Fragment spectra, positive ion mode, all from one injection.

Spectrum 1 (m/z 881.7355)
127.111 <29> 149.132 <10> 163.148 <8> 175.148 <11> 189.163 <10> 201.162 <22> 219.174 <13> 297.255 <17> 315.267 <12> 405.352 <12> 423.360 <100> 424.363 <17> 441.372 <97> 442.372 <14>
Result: Ion formula C60H97O4+; adduct and structure open. Estimated probability 0.95. Eluted at 790 s.
Assigned peaks: m/z 441.372 C30H49O2+; m/z 423.360 C30H47O+; m/z 405.352 C30H45+; m/z 315.267 C22H35O+; m/z 297.255 C22H33+; m/z 219.174 C15H23O+; m/z 201.162 C15H21+; m/z 189.163 C14H21+; m/z 175.148 C13H19+; m/z 163.148 C12H19+; m/z 127.111 C8H15O+

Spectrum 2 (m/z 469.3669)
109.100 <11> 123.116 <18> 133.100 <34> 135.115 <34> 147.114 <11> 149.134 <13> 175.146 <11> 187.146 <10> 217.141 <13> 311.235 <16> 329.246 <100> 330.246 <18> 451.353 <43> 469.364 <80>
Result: Ion formula C31H49O3+; adduct and structure open. Estimated probability 1.00. Eluted at 794 s.
Assigned peaks: m/z 469.364 C31H49O3+ precursor; m/z 451.353 C31H47O2+ (loss of H2O); m/z 329.246 C22H33O2+; m/z 311.235 C22H31O+; m/z 175.146 C13H19+; m/z 123.116 C9H15+; m/z 109.100 C8H13+

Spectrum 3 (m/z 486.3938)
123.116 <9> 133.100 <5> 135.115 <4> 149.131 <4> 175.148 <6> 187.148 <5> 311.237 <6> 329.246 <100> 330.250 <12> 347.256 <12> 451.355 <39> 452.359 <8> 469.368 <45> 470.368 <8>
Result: Ion formula C31H52NO3+; adduct and structure open. Estimated probability 1.00. Eluted at 799 s.
Assigned peaks: m/z 469.368 C31H49O3+ (loss of NH3); m/z 451.355 C31H47O2+ (loss of H2O + NH3); m/z 347.256 C22H35O3+; m/z 329.246 C22H33O2+; m/z 311.237 C22H31O+; m/z 187.148 C14H19+; m/z 175.148 C13H19+; m/z 123.116 C9H15+

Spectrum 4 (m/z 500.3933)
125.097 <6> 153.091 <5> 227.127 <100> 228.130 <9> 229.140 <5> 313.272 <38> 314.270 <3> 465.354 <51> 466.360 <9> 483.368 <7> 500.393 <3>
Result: C28H54NO6+; most likely C28H50O6 as [M+NH4]+. No structure assigned. Class: Glycerolipids. Estimated probability 0.97. Eluted at 803 s.
Assigned peaks: m/z 500.393 C28H54NO6+ precursor; m/z 483.368 C28H51O6+ (loss of NH3); m/z 465.354 C28H49O5+ (loss of H2O + NH3); m/z 313.272 C19H37O3+; m/z 227.127 C12H19O4+; m/z 153.091 C9H13O2+

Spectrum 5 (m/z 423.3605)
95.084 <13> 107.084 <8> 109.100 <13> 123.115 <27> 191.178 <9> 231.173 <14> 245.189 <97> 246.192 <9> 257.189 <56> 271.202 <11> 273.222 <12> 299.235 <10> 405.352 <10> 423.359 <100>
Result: Ion formula C30H47O+; adduct and structure open. Estimated probability 1.00. Eluted at 804 s.
Assigned peaks: m/z 423.359 C30H47O+ precursor; m/z 299.235 C21H31O+; m/z 257.189 C18H25O+; m/z 245.189 C17H25O+; m/z 231.173 C16H23O+; m/z 191.178 C14H23+; m/z 123.115 C9H15+; m/z 109.100 C8H13+

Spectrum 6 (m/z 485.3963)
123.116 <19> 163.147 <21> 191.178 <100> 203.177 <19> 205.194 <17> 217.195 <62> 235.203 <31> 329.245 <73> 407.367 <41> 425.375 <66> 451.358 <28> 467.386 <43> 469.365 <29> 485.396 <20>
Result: Ion formula C32H53O3+; adduct and structure open. Class: Prenol lipids. Estimated probability 1.00. Eluted at 804 s.
Assigned peaks: m/z 485.396 C32H53O3+ precursor; m/z 469.365 C31H49O3+ (loss of CH4); m/z 467.386 C32H51O2+ (loss of H2O); m/z 451.358 C31H47O2+ (loss of CH6O); m/z 425.375 C30H49O+ (loss of C2H4O2); m/z 407.367 C30H47+ (loss of C2H6O3); m/z 329.245 C22H33O2+; m/z 235.203 C16H27O+; m/z 217.195 C16H25+; m/z 205.194 C15H25+; m/z 191.178 C14H23+; m/z 163.147 C12H19+; m/z 123.116 C9H15+

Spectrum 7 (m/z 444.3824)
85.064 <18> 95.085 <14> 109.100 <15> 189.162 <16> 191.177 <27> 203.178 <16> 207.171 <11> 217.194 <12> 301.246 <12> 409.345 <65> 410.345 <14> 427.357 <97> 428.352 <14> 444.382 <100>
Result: Ion formula C29H50NO2+; adduct and structure open. Estimated probability 0.99. Eluted at 808 s.
Assigned peaks: m/z 444.382 C29H50NO2+ precursor; m/z 428.352 C28H46NO2+ (loss of CH4); m/z 427.357 C29H47O2+ (loss of NH3); m/z 409.345 C29H45O+ (loss of H2O + NH3); m/z 217.194 C16H25+; m/z 203.178 C15H23+; m/z 189.162 C14H21+; m/z 109.100 C8H13+; m/z 95.085 C7H11+; m/z 85.064 C5H9O+

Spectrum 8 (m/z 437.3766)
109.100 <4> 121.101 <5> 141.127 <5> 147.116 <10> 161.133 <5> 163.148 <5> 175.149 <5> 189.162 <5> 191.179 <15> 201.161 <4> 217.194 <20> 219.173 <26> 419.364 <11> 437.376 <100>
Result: Ion formula C31H49O+; adduct and structure open. Class: Prenol lipids. Estimated probability 0.96. Eluted at 809 s.
Assigned peaks: m/z 437.376 C31H49O+ precursor; m/z 419.364 C31H47+ (loss of H2O); m/z 219.173 C15H23O+; m/z 217.194 C16H25+; m/z 191.179 C14H23+; m/z 189.162 C14H21+; m/z 163.148 C12H19+; m/z 147.116 C11H15+; m/z 141.127 C9H17O+; m/z 109.100 C8H13+

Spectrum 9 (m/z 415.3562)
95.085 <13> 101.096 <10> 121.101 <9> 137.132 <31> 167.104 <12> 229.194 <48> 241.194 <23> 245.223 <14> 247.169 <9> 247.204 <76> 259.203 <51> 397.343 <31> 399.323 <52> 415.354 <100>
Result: Ion formula C28H47O2+; adduct and structure open. Estimated probability 1.00. Eluted at 812 s.
Assigned peaks: m/z 415.354 C28H47O2+ precursor; m/z 399.323 C27H43O2+ (loss of CH4); m/z 397.343 C28H45O+ (loss of H2O); m/z 259.203 C18H27O+; m/z 247.204 C17H27O+; m/z 247.169 C16H23O2+; m/z 241.194 C18H25+; m/z 229.194 C17H25+; m/z 137.132 C10H17+; m/z 101.096 C6H13O+; m/z 95.085 C7H11+

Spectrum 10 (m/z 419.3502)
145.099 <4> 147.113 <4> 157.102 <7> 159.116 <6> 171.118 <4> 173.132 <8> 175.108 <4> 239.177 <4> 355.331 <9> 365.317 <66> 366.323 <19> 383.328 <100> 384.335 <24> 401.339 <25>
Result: C27H47O3+; most likely C27H46O3 as [M+H]+. No structure assigned. Class: Steroids and steroid derivatives. Estimated probability 0.97. Eluted at 818 s.
Assigned peaks: m/z 401.339 C27H45O2+ (loss of H2O); m/z 384.335 C27H44O+•; m/z 383.328 C27H43O+ (loss of 2 H2O); m/z 365.317 C27H41+ (loss of 3 H2O); m/z 173.132 C13H17+; m/z 159.116 C12H15+

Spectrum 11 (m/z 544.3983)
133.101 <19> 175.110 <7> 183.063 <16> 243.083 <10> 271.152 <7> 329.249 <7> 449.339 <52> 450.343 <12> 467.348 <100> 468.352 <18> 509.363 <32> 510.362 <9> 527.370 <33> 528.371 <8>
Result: C33H54NO5+; most likely C33H50O5 as [M+NH4]+. No structure assigned. Estimated probability 0.95. Eluted at 822 s.
Assigned peaks: m/z 527.370 C33H51O5+ (loss of NH3); m/z 467.348 C31H47O3+ (loss of C2H7NO2); m/z 449.339 C31H45O2+ (loss of C2H9NO3); m/z 271.152 C14H23O5+; m/z 175.110 C12H15O+

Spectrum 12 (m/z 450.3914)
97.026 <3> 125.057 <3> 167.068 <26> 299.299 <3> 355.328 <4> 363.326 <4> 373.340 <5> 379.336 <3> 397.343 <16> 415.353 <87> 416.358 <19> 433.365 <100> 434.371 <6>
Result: C28H52NO3+; most likely C28H48O3 as [M+NH4]+. No structure assigned. Estimated probability 0.96. Eluted at 826 s.
Assigned peaks: m/z 433.365 C28H49O3+ (loss of NH3); m/z 415.353 C28H47O2+ (loss of H2O + NH3); m/z 397.343 C28H45O+ (loss of 2 H2O + NH3)

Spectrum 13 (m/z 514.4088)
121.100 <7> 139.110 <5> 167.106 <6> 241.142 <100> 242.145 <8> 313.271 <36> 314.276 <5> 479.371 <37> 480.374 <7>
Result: Ion formula C29H56NO6+; adduct and structure open. Estimated probability 0.99. Eluted at 831 s.
Assigned peaks: m/z 479.371 C29H51O5+ (loss of H2O + NH3); m/z 313.271 C19H37O3+; m/z 241.142 C13H21O4+; m/z 167.106 C10H15O2+; m/z 139.110 C9H15O+

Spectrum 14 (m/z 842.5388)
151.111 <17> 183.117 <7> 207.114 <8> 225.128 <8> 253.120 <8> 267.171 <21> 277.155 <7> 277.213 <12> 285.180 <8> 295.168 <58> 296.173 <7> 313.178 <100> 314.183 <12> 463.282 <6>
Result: Not annotated. Eluted at 841 s.

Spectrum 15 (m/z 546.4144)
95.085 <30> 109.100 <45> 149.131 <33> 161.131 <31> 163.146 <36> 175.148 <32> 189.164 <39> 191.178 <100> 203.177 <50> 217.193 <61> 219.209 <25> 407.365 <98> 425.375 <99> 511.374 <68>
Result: Tentative composition C33H56NO5+. Estimated probability 0.78. Eluted at 844 s.
Assigned peaks: m/z 511.374 C33H51O4+ (loss of H2O + NH3); m/z 425.375 C30H49O+; m/z 407.365 C30H47+; m/z 219.209 C16H27+; m/z 217.193 C16H25+; m/z 203.177 C15H23+; m/z 191.178 C14H23+; m/z 189.164 C14H21+; m/z 109.100 C8H13+; m/z 95.085 C7H11+

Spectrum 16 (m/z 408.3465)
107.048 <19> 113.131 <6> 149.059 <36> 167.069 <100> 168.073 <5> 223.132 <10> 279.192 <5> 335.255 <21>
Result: Ion formula C25H46NO3+; adduct and structure open. Estimated probability 0.99. Eluted at 844 s.
Assigned peaks: m/z 335.255 C21H35O3+ (loss of C4H11N); m/z 223.132 C13H19O3+; m/z 167.069 C9H11O3+; m/z 149.059 C9H9O2+; m/z 113.131 C8H17+; m/z 107.048 C7H7O+

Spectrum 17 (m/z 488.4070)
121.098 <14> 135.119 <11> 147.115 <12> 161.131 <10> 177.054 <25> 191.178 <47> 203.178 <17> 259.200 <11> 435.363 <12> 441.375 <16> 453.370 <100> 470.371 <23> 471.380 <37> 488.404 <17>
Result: C31H54NO3+; most likely C31H50O3 as [M+NH4]+. No structure assigned. Estimated probability 0.94. Eluted at 851 s.
Assigned peaks: m/z 488.404 C31H54NO3+ precursor; m/z 471.380 C31H51O3+ (loss of NH3); m/z 470.371 C31H50O3+•; m/z 453.370 C31H49O2+ (loss of H2O + NH3); m/z 203.178 C15H23+; m/z 191.178 C14H23+; m/z 177.054 C10H9O3+; m/z 147.115 C11H15+

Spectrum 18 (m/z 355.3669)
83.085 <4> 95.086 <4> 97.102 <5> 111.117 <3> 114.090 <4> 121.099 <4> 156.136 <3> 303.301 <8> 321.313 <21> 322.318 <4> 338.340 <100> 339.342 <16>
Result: Tentative composition C22H47N2O+. Estimated probability 0.81. Eluted at 851 s.
Assigned peaks: m/z 338.340 C22H44NO+ (loss of NH3); m/z 97.102 C7H13+; m/z 95.086 C7H11+; m/z 83.085 C6H11+

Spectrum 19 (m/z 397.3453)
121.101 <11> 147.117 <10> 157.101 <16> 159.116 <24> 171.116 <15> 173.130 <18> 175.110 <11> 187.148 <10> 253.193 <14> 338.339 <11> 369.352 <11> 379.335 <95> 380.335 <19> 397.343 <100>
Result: Ion formula C28H45O+; adduct and structure open. Class: Steroids and steroid derivatives. Estimated probability 1.00. Eluted at 856 s.
Assigned peaks: m/z 397.343 C28H45O+ precursor; m/z 379.335 C28H43+ (loss of H2O); m/z 253.193 C19H25+; m/z 187.148 C14H19+; m/z 175.110 C12H15O+; m/z 171.116 C13H15+; m/z 159.116 C12H15+; m/z 157.101 C12H13+; m/z 147.117 C11H15+

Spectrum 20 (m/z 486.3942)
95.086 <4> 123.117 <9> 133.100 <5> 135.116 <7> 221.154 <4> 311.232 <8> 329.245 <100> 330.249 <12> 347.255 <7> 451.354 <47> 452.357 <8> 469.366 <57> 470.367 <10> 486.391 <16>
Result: Ion formula C31H52NO3+; adduct and structure open. Estimated probability 1.00. Eluted at 860 s.
Assigned peaks: m/z 486.391 C31H52NO3+ precursor; m/z 469.366 C31H49O3+ (loss of NH3); m/z 451.354 C31H47O2+ (loss of H2O + NH3); m/z 347.255 C22H35O3+; m/z 329.245 C22H33O2+; m/z 221.154 C14H21O2+; m/z 135.116 C10H15+; m/z 123.117 C9H15+; m/z 95.086 C7H11+

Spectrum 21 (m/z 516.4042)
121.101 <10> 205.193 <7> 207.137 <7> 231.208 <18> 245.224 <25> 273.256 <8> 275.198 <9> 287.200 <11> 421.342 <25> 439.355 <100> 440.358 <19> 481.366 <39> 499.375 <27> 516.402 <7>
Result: C32H54NO4+; most likely C32H50O4 as [M+NH4]+. No structure assigned. Estimated probability 0.97. Eluted at 861 s.
Assigned peaks: m/z 516.402 C32H54NO4+ precursor; m/z 499.375 C32H51O4+ (loss of NH3); m/z 481.366 C32H49O3+ (loss of H2O + NH3); m/z 439.355 C30H47O2+ (loss of C2H7NO2); m/z 421.342 C30H45O+ (loss of C2H9NO3); m/z 287.200 C19H27O2+; m/z 275.198 C18H27O2+; m/z 273.256 C20H33+; m/z 245.224 C18H29+; m/z 231.208 C17H27+; m/z 207.137 C13H19O2+

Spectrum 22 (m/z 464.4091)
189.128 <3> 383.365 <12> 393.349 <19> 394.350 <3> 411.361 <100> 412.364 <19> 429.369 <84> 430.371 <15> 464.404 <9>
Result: C29H54NO3+; most likely C29H50O3 as [M+NH4]+. No structure assigned. Estimated probability 0.96. Eluted at 864 s.
Assigned peaks: m/z 464.404 C29H54NO3+ precursor; m/z 429.369 C29H49O2+ (loss of H2O + NH3); m/z 411.361 C29H47O+ (loss of 2 H2O + NH3); m/z 393.349 C29H45+ (loss of H9NO3); m/z 383.365 C28H47+ (loss of CH7NO3)

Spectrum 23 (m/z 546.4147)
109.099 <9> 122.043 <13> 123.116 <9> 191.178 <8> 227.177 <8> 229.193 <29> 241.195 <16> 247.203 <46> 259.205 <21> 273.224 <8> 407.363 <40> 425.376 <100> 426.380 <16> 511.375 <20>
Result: C33H56NO5+; most likely C33H52O5 as [M+NH4]+. No structure assigned. Estimated probability 0.93. Eluted at 865 s.
Assigned peaks: m/z 511.375 C33H51O4+ (loss of H2O + NH3); m/z 425.376 C30H49O+; m/z 407.363 C30H47+; m/z 259.205 C18H27O+; m/z 241.195 C18H25+; m/z 229.193 C17H25+; m/z 227.177 C17H23+; m/z 191.178 C14H23+; m/z 123.116 C9H15+

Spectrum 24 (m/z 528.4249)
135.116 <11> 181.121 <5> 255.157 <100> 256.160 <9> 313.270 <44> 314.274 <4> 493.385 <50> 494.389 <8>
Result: Ion formula C30H58NO6+; adduct and structure open. Class: Glycerolipids. Estimated probability 0.99. Eluted at 866 s.
Assigned peaks: m/z 493.385 C30H53O5+ (loss of H2O + NH3); m/z 313.270 C19H37O3+; m/z 255.157 C14H23O4+; m/z 181.121 C11H17O2+; m/z 135.116 C10H15+

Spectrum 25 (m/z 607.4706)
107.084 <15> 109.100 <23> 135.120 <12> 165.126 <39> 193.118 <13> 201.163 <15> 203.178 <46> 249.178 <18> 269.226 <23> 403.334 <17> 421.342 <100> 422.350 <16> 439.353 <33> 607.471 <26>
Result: Ion formula C40H63O4+; adduct and structure open. Estimated probability 0.99. Eluted at 875 s.
Assigned peaks: m/z 607.471 C40H63O4+ precursor; m/z 439.353 C30H47O2+; m/z 421.342 C30H45O+; m/z 403.334 C30H43+; m/z 269.226 C20H29+; m/z 203.178 C15H23+; m/z 201.163 C15H21+; m/z 165.126 C11H17O+

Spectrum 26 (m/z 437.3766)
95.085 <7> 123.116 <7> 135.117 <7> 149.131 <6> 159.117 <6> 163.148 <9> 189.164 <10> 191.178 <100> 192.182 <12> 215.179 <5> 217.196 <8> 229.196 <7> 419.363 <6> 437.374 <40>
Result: Ion formula C31H49O+; adduct and structure open. Class: Prenol lipids. Estimated probability 0.97. Eluted at 893 s.
Assigned peaks: m/z 437.374 C31H49O+ precursor; m/z 419.363 C31H47+ (loss of H2O); m/z 215.179 C16H23+; m/z 191.178 C14H23+; m/z 189.164 C14H21+; m/z 163.148 C12H19+; m/z 159.117 C12H15+; m/z 135.117 C10H15+; m/z 123.116 C9H15+; m/z 95.085 C7H11+

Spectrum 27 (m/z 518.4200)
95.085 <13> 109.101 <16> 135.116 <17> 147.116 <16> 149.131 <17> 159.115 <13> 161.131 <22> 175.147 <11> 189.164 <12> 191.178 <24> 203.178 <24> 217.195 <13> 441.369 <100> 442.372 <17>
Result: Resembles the [M+NH4]+ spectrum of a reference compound (CC(=O)OC1CC(=O)C2(C)C(CCC3(C)C2CCC2C4(C)CCC(C(C)C)=C4CCC23C)C1(C)C, m/z 500.4098); the precursor differs by +H2O. Ion formula C32H56NO4+. Treat the relationship as a lead only. Eluted at 894 s.
Assigned peaks: m/z 441.369 C30H49O2+ (loss of C2H7NO2); m/z 217.195 C16H25+; m/z 203.178 C15H23+; m/z 191.178 C14H23+; m/z 189.164 C14H21+; m/z 175.147 C13H19+; m/z 159.115 C12H15+; m/z 147.116 C11H15+; m/z 135.116 C10H15+; m/z 109.101 C8H13+; m/z 95.085 C7H11+

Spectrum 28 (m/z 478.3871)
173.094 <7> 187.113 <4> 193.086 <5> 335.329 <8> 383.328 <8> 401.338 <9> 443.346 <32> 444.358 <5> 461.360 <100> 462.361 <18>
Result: C29H52NO4+; most likely C29H48O4 as [M+NH4]+. No structure assigned. Estimated probability 0.97. Eluted at 897 s.
Assigned peaks: m/z 461.360 C29H49O4+ (loss of NH3); m/z 401.338 C27H45O2+ (loss of C2H7NO2); m/z 383.328 C27H43O+ (loss of C2H9NO3); m/z 335.329 C23H43O+; m/z 193.086 C11H13O3+

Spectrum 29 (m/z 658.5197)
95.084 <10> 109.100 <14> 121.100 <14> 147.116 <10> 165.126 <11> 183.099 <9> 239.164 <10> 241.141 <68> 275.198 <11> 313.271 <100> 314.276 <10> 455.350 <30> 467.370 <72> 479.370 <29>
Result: C37H72NO8+; most likely C37H68O8 as [M+NH4]+. No structure assigned. Estimated probability 0.95. Eluted at 900 s.
Assigned peaks: m/z 467.370 C28H51O5+; m/z 313.271 C19H37O3+; m/z 275.198 C18H27O2+; m/z 241.141 C13H21O4+; m/z 239.164 C14H23O3+; m/z 165.126 C11H17O+; m/z 147.116 C11H15+; m/z 109.100 C8H13+

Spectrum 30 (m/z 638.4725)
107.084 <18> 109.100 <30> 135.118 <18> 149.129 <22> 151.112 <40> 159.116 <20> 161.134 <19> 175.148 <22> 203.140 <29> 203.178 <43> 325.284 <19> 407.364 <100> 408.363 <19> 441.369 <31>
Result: C40H64NO5+; most likely C40H60O5 as [M+NH4]+. No structure assigned. Estimated probability 0.93. Eluted at 911 s.
Assigned peaks: m/z 441.369 C30H49O2+; m/z 408.363 C29H46N+; m/z 407.364 C30H47+; m/z 203.178 C15H23+; m/z 175.148 C13H19+; m/z 159.116 C12H15+; m/z 109.100 C8H13+

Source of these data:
Organism: Euphorbia myrsinites
Mass spectrometer: Maxis II q-TOF
Preparation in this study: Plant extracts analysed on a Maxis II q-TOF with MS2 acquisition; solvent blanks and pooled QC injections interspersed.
Dataset: Various plant parts
Keywords: Euphorbia, LC-MS
